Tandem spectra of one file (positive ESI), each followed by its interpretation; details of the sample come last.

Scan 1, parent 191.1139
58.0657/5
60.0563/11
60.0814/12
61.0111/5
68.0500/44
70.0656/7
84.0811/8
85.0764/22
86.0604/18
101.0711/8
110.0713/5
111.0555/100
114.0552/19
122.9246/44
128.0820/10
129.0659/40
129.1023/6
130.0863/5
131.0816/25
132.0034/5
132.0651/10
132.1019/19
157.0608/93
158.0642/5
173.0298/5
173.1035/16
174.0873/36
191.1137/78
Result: Composition C6H15N4O3+; not identified further. (p = 0.98). RT 1.1 min.
Candidates for C6H14N4O3 [M+H]+, with the chance of each: gamma-Hydroxy-arginine, N=C(N)NCC(O)CC(N)C(=O)O 0.32 | 5-hydroxy-arginine, N=C(N)NC(O)CCC(N)C(=O)O 0.07 | other 0.61
Fragment ions: 191.1137: C6H15N4O3+ (precursor) | 174.0873: C6H12N3O3+ loss of NH3 | 173.1035: C6H13N4O2+ loss of H2O | 132.0651: C5H10NO3+ loss of CH5N3 | 131.0816: C5H11N2O2+ loss of CH4N2O | 129.0659: C5H9N2O2+ loss of CH6N2O | 128.0820: C5H10N3O+ loss of CH5NO2 | 114.0552: C5H8NO2+ loss of CH7N3O | 111.0555: C5H7N2O+ loss of CH8N2O2 | 110.0713: C5H8N3+ loss of CH7NO3 | 101.0711: C4H9N2O+ loss of C2H6N2O2 | 86.0604: C4H8NO+ loss of C2H7N3O2 | 85.0764: C4H9N2+ loss of C2H6N2O3 | 84.0811: C5H10N+ loss of CH5N3O3 | 70.0656: C4H8N+ loss of C2H7N3O3 | 68.0500: C4H6N+ loss of C2H9N3O3 | 60.0814: C3H10N+ loss of C3H5N3O3 | 58.0657: C3H8N+ loss of C3H7N3O3

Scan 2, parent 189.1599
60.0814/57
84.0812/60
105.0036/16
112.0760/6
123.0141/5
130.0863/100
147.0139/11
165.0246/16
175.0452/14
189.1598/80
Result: [M+H]+ of Nepsilon,nepsilon,nepsilon-trimethyllysine (C9H20N2O2); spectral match. C[N+](C)(C)CCCCC(N)C(=O)[O-]. RT 1.0 min.
Fragment ions: 189.1598: C9H21N2O2+ (precursor) | 130.0863: C6H12NO2+ loss of C3H9N | 84.0812: C5H10N+ loss of C4H11NO2 | 60.0814: C3H10N+ protonated trimethylamine

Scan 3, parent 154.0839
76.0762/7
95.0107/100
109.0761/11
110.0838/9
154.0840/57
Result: Composition C6H13NNaO2+; not identified further. This ion alone may not settle the call. (p = 0.98). RT 1.1 min.
Fragment ions: 154.0840: C6H13NNaO2+ (precursor) | 95.0107: C3H4NaO2+ loss of C3H9N | 76.0762: C3H10NO+ loss of C3H3NaO

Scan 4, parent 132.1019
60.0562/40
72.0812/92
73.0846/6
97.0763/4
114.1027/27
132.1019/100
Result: Composition C6H14NO2+; not identified further. (p = 1.00). RT 1.1 min.
Fragment ions: 132.1019: C6H14NO2+ (precursor) | 72.0812: C4H10N+ loss of C2H4O2

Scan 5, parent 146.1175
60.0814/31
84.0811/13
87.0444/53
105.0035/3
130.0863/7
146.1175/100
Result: Composition C7H16NO2+; not identified further. (p = 1.00). RT 1.1 min.
Fragment ions: 146.1175: C7H16NO2+ (precursor) | 130.0863: C6H12NO2+ loss of CH4 | 87.0444: C4H7O2+ loss of C3H9N | 84.0811: C5H10N+ loss of C2H6O2 | 60.0814: C3H10N+ loss of C4H6O2

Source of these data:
Source: Pavona decussata
Mass spectrometer: ThermoTM Q-ExactiveTM mass spectrometer
Preparation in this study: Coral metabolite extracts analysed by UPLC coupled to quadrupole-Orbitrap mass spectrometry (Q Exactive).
This injection: material: coral
Title: Metabolomics of thermal stress-induced coral blenching
Accession: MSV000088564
